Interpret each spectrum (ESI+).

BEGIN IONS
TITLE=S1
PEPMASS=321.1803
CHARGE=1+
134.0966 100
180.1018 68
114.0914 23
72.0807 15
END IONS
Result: Likely formula C17H24N2O4 ([M+H]+, ion C17H25N2O4+). Likely class: Carboxylic acids and derivatives. (p = 0.99). Elutes at 6.3 min.
Fragment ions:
72.0807 = C4H10N+
114.0914 = C6H12NO+
134.0966 = C9H12N+ (loss of C8H13NO4)
180.1018 = C10H14NO2+ (loss of C7H11NO2)
Ranked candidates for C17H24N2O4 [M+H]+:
CC(=O)NC(C(=O)N(C)C(Cc1ccccc1)C(=O)O)C(C)C (in silico) 0.22
not listed 0.78

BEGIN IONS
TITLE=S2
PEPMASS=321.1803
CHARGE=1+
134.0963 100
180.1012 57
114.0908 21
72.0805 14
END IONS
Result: Likely formula C17H24N2O4 ([M+H]+, ion C17H25N2O4+). Likely class: Carboxylic acids and derivatives. (p = 0.99). Elutes at 6.3 min.
Fragment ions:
72.0805 = C4H10N+
114.0908 = C6H12NO+
134.0963 = C9H12N+ (loss of C8H13NO4)
180.1012 = C10H14NO2+ (loss of C7H11NO2)
Ranked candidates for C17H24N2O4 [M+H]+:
CC(=O)NC(C(=O)N(C)C(Cc1ccccc1)C(=O)O)C(C)C (in silico) 0.22
not listed 0.78

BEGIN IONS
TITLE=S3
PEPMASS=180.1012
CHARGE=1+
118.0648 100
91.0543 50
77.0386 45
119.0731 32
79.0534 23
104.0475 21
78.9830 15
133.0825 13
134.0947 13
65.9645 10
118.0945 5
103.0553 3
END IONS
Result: The ion is C10H14NO2+. May be an in-source fragment. (p = 1.00). Elutes at 6.3 min.
Fragment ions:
77.0386 = C6H5+ (loss of C4H9NO2)
79.0534 = C6H7+ (loss of C4H7NO2)
91.0543 = C7H7+ (loss of C3H7NO2)
118.0648 = C8H8N+ (loss of C2H6O2)
119.0731 = C8H9N+•

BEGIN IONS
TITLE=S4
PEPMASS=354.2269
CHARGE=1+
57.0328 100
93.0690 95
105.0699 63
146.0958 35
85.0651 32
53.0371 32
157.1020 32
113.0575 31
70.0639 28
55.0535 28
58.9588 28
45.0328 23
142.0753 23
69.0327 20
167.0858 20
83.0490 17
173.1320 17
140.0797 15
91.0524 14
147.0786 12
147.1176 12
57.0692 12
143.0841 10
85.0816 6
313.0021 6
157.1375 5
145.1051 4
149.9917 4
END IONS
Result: The ion is C19H32NO5+. (p = 0.92). Elutes at 6.3 min.
Fragment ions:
45.0328 = C2H5O+
55.0535 = C4H7+
57.0328 = C3H5O+
57.0692 = C4H9+
69.0327 = C4H5O+
83.0490 = C5H7O+
85.0651 = C5H9O+
93.0690 = C7H9+
105.0699 = C8H9+
167.0858 = C13H11+ (loss of C6H21NO5)
173.1320 = C13H17+ (loss of C6H15NO5)

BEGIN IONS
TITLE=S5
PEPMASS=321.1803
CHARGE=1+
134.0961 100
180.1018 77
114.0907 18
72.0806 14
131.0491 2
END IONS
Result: Likely formula C17H24N2O4 ([M+H]+, ion C17H25N2O4+). Likely class: Carboxylic acids and derivatives. (p = 0.99). Elutes at 6.3 min.
Fragment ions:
72.0806 = C4H10N+
114.0907 = C6H12NO+
134.0961 = C9H12N+ (loss of C8H13NO4)
180.1018 = C10H14NO2+ (loss of C7H11NO2)
Ranked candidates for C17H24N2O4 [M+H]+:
CC(=O)NC(C(=O)N(C)C(Cc1ccccc1)C(=O)O)C(C)C (in silico) 0.22
not listed 0.78

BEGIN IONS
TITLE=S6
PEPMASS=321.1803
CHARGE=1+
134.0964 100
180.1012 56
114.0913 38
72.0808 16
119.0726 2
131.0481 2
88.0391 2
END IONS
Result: Likely formula C17H24N2O4 ([M+H]+, ion C17H25N2O4+). Likely class: Carboxylic acids and derivatives. (p = 0.99). Elutes at 6.3 min.
Fragment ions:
72.0808 = C4H10N+
114.0913 = C6H12NO+
134.0964 = C9H12N+ (loss of C8H13NO4)
180.1012 = C10H14NO2+ (loss of C7H11NO2)
Ranked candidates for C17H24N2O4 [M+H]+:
CC(=O)NC(C(=O)N(C)C(Cc1ccccc1)C(=O)O)C(C)C (in silico) 0.22
not listed 0.78

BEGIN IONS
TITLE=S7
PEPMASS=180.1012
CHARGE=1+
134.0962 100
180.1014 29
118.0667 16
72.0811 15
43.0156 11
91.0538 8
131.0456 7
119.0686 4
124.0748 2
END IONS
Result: The ion is C10H14NO2+. May be an in-source fragment. (p = 1.00). Elutes at 6.3 min.
Fragment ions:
72.0811 = C4H10N+ (loss of C6H4O2)
91.0538 = C7H7+ (loss of C3H7NO2)
134.0962 = C9H12N+ (loss of CH2O2)
180.1014 = C10H14NO2+ (precursor)

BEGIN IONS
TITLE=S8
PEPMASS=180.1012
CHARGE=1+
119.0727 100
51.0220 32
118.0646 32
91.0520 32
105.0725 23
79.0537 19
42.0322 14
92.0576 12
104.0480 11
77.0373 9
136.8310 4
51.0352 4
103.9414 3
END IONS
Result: The ion is C10H14NO2+. May be an in-source fragment. (p = 0.99). Elutes at 6.3 min.
Fragment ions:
51.0220 = C4H3+ (loss of C6H11NO2)
79.0537 = C6H7+ (loss of C4H7NO2)
118.0646 = C8H8N+ (loss of C2H6O2)
119.0727 = C8H9N+•

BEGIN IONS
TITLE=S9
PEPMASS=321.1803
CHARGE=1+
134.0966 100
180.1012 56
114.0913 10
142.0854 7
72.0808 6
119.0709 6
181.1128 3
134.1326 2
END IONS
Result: Likely formula C17H24N2O4 ([M+H]+, ion C17H25N2O4+). Likely class: Carboxylic acids and derivatives. (p = 0.99). Elutes at 6.4 min.
Fragment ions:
72.0808 = C4H10N+
114.0913 = C6H12NO+
119.0709 = C5H11O3+
134.0966 = C9H12N+ (loss of C8H13NO4)
142.0854 = C7H12NO2+ (loss of C10H13NO2)
180.1012 = C10H14NO2+ (loss of C7H11NO2)
Ranked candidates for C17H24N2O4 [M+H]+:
CC(=O)NC(C(=O)N(C)C(Cc1ccccc1)C(=O)O)C(C)C (in silico) 0.22
not listed 0.78

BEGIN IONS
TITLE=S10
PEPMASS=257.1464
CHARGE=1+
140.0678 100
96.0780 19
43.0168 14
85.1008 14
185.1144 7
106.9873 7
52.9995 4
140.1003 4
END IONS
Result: The ion is C10H22N2NaO4+. (p = 0.98). Elutes at 6.5 min.
Fragment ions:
43.0168 = C2H3O+
85.1008 = C6H13+ (loss of C4H9N2NaO4)
96.0780 = C4H11NNa+ (loss of C6H11NO4)
140.0678 = C5H11NNaO2+ (loss of C5H11NO2)
185.1144 = C8H18NaO3+ (loss of C2H4N2O)

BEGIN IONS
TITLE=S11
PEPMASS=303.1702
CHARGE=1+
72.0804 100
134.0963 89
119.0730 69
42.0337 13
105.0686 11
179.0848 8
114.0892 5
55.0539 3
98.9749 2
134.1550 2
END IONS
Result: The ion is C17H23N2O3+. (p = 0.94). Elutes at 6.8 min.
Fragment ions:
42.0337 = C2H4N+
72.0804 = C4H10N+
119.0730 = C8H9N+•
134.0963 = C9H12N+ (loss of C8H11NO3)
179.0848 = C14H11+ (loss of C3H12N2O3)

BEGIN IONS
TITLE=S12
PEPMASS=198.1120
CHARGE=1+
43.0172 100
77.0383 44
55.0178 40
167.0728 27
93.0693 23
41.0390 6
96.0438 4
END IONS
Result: The ion is C10H16NO3+. (p = 0.99). Elutes at 6.8 min.
Fragment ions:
41.0390 = C3H5+ (loss of C7H11NO3)
43.0172 = C2H3O+ (loss of C8H13NO2)
55.0178 = C3H3O+ (loss of C7H13NO2)
77.0383 = C6H5+ (loss of C4H11NO3)
93.0693 = C7H9+ (loss of C3H7NO3)
96.0438 = C5H6NO+ (loss of C5H10O2)

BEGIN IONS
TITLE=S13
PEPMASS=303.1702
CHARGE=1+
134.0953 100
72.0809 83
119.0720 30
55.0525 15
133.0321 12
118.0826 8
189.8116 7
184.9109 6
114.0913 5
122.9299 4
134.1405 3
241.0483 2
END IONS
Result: The ion is C17H23N2O3+. (p = 0.94). Elutes at 6.8 min.
Fragment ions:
72.0809 = C4H10N+
114.0913 = C6H12NO+ (loss of C11H11NO2)
119.0720 = C8H9N+•
134.0953 = C9H12N+ (loss of C8H11NO3)

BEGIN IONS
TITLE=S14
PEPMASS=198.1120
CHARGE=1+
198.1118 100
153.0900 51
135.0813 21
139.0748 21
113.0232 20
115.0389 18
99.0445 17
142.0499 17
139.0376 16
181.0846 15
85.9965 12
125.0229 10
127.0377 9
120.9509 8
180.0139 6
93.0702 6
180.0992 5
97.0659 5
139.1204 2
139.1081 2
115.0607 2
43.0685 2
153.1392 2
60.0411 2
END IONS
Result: The ion is C10H16NO3+. (p = 0.98). Elutes at 6.9 min.
Fragment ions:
93.0702 = C7H9+ (loss of C3H7NO3)
99.0445 = C5H7O2+ (loss of C5H9NO)
113.0232 = C5H5O3+ (loss of C5H11N)
115.0389 = C5H7O3+ (loss of C5H9N)
125.0229 = C6H5O3+ (loss of C4H11N)
127.0377 = C6H7O3+ (loss of C4H9N)
139.0748 = C8H11O2+ (loss of C2H5NO)
142.0499 = C6H8NO3+ (loss of C4H8)
153.0900 = C9H13O2+ (loss of CH3NO)
181.0846 = C10H13O3+ (loss of NH3)
198.1118 = C10H16NO3+ (precursor)

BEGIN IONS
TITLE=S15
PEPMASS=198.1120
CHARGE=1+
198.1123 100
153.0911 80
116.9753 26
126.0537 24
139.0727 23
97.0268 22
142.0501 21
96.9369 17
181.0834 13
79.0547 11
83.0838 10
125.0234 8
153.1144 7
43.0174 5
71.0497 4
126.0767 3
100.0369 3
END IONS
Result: The ion is C10H16NO3+. (p = 0.91). Elutes at 6.9 min.
Fragment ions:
43.0174 = C2H3O+ (loss of C8H13NO2)
71.0497 = C4H7O+ (loss of C6H9NO2)
79.0547 = C6H7+ (loss of C4H9NO3)
125.0234 = C6H5O3+ (loss of C4H11N)
126.0537 = C6H8NO2+ (loss of C4H8O)
142.0501 = C6H8NO3+ (loss of C4H8)
153.0911 = C9H13O2+ (loss of CH3NO)
198.1123 = C10H16NO3+ (precursor)
Ranked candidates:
4,5-dimethoxy-2-methylbenzaldehyde, COc1cc(C)c(C=O)cc1OC as [M+NH4]+ 0.10
3,5-dimethoxy-1-methylcyclohexa-2,5-diene-1-carboxamide, COC1=CC(C)(C(N)=O)C=C(OC)C1 as [M+H]+ 0.07
2-(1-amino-2-methylpropan-2-yl)benzene-1,3,5-triol, CC(C)(CN)c1c(O)cc(O)cc1O as [M+H]+ 0.05
amino-(2,4-dimethoxy-6-methylphenyl)methanol, COc1cc(C)c(C(N)O)c(OC)c1 as [M+H]+ 0.05
not listed 0.73

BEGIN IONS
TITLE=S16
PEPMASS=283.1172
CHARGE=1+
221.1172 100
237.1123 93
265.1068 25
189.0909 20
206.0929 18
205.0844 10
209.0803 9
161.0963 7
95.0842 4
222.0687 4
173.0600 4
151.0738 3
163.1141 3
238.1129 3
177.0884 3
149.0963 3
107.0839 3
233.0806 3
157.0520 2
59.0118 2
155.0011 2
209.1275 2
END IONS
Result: Likely formula C14H18O6 ([M+H]+, ion C14H19O6+). (p = 0.77). Elutes at 6.9 min.
Fragment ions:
161.0963 = C11H13O+ (loss of C3H6O5)
189.0909 = C12H13O2+ (loss of C2H6O4)
205.0844 = C12H13O3+ (loss of C2H6O3)
206.0929 = C12H14O3+•
209.0803 = C11H13O4+ (loss of C3H6O2)
221.1172 = C13H17O3+ (loss of CH2O3)
237.1123 = C13H17O4+ (loss of CH2O2)
265.1068 = C14H17O5+ (loss of H2O)
Ranked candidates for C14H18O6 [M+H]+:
COC1=C(OC)C(=O)C(C(C)(C)CC(=O)O)=C(C)C1=O 0.07
COc1cc(C2OC(=O)C(C)(O)C2C)cc(OC)c1O (in silico) 0.04
not listed 0.89

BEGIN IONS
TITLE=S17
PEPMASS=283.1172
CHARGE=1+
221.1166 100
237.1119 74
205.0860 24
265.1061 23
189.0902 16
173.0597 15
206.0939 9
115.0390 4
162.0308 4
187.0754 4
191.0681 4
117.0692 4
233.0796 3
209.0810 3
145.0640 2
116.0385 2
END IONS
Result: Likely formula C14H18O6 ([M+H]+, ion C14H19O6+). (p = 0.77). Elutes at 6.9 min.
Fragment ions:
115.0390 = C5H7O3+ (loss of C9H12O3)
173.0597 = C11H9O2+ (loss of C3H10O4)
189.0902 = C12H13O2+ (loss of C2H6O4)
205.0860 = C12H13O3+ (loss of C2H6O3)
221.1166 = C13H17O3+ (loss of CH2O3)
237.1119 = C13H17O4+ (loss of CH2O2)
265.1061 = C14H17O5+ (loss of H2O)
Ranked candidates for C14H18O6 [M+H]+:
COC1=C(OC)C(=O)C(C(C)(C)CC(=O)O)=C(C)C1=O 0.07
COc1cc(C2OC(=O)C(C)(O)C2C)cc(OC)c1O (in silico) 0.04
not listed 0.89

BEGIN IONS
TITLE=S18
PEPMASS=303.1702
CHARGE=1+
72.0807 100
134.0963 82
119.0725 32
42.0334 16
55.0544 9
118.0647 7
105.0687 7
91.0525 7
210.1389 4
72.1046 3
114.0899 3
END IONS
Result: The ion is C17H23N2O3+. (p = 0.94). Elutes at 7.1 min.
Fragment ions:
42.0334 = C2H4N+
55.0544 = C4H7+
72.0807 = C4H10N+
105.0687 = C8H9+ (loss of C9H14N2O3)
118.0647 = C8H8N+ (loss of C9H15NO3)
119.0725 = C8H9N+•
134.0963 = C9H12N+ (loss of C8H11NO3)

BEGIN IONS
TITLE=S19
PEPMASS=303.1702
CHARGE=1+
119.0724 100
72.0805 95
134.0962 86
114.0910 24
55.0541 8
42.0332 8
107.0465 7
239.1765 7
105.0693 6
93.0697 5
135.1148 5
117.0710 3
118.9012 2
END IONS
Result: The ion is C17H23N2O3+. (p = 0.94). Elutes at 7.1 min.
Fragment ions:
42.0332 = C2H4N+
55.0541 = C4H7+
72.0805 = C4H10N+
93.0697 = C7H9+
105.0693 = C8H9+ (loss of C9H14N2O3)
114.0910 = C6H12NO+ (loss of C11H11NO2)
119.0724 = C8H9N+•
134.0962 = C9H12N+ (loss of C8H11NO3)

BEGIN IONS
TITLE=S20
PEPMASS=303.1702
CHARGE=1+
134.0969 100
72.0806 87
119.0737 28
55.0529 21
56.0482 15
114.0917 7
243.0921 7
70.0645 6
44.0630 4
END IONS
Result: The ion is C17H23N2O3+. (p = 0.94). Elutes at 7.2 min.
Fragment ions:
70.0645 = C4H8N+
72.0806 = C4H10N+
114.0917 = C6H12NO+ (loss of C11H11NO2)
134.0969 = C9H12N+ (loss of C8H11NO3)

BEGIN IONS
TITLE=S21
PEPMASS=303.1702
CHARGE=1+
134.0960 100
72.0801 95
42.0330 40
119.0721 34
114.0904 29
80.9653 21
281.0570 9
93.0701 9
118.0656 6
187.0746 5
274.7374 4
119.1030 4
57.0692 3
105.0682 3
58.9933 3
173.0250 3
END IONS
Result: The ion is C17H23N2O3+. (p = 0.94). Elutes at 7.3 min.
Fragment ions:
42.0330 = C2H4N+
72.0801 = C4H10N+
93.0701 = C7H9+
114.0904 = C6H12NO+ (loss of C11H11NO2)
118.0656 = C8H8N+ (loss of C9H15NO3)
119.0721 = C8H9N+•
134.0960 = C9H12N+ (loss of C8H11NO3)
187.0746 = C12H11O2+ (loss of C5H12N2O)

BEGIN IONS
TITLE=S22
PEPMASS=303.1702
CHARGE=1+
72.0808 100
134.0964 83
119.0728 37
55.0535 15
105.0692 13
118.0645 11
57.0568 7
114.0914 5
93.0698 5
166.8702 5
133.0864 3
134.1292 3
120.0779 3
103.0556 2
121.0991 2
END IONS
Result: The ion is C17H23N2O3+. (p = 0.94). Elutes at 7.4 min.
Fragment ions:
55.0535 = C4H7+
72.0808 = C4H10N+
93.0698 = C7H9+
105.0692 = C8H9+ (loss of C9H14N2O3)
114.0914 = C6H12NO+ (loss of C11H11NO2)
118.0645 = C8H8N+ (loss of C9H15NO3)
119.0728 = C8H9N+•
134.0964 = C9H12N+ (loss of C8H11NO3)

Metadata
Species: Aspergillus section Flavi
Mass spectrometer: Agilent Quadrupole Time-of-Flight LC/MS
Study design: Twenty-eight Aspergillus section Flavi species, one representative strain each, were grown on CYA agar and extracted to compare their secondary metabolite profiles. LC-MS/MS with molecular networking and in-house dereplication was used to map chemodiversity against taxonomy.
Sample: extract: isopropanol:ethyl acetate (1:3) with 1% formic acid; material: agar culture plugs; medium: Czapek yeast agar (CYA); time: 7 days
Dataset: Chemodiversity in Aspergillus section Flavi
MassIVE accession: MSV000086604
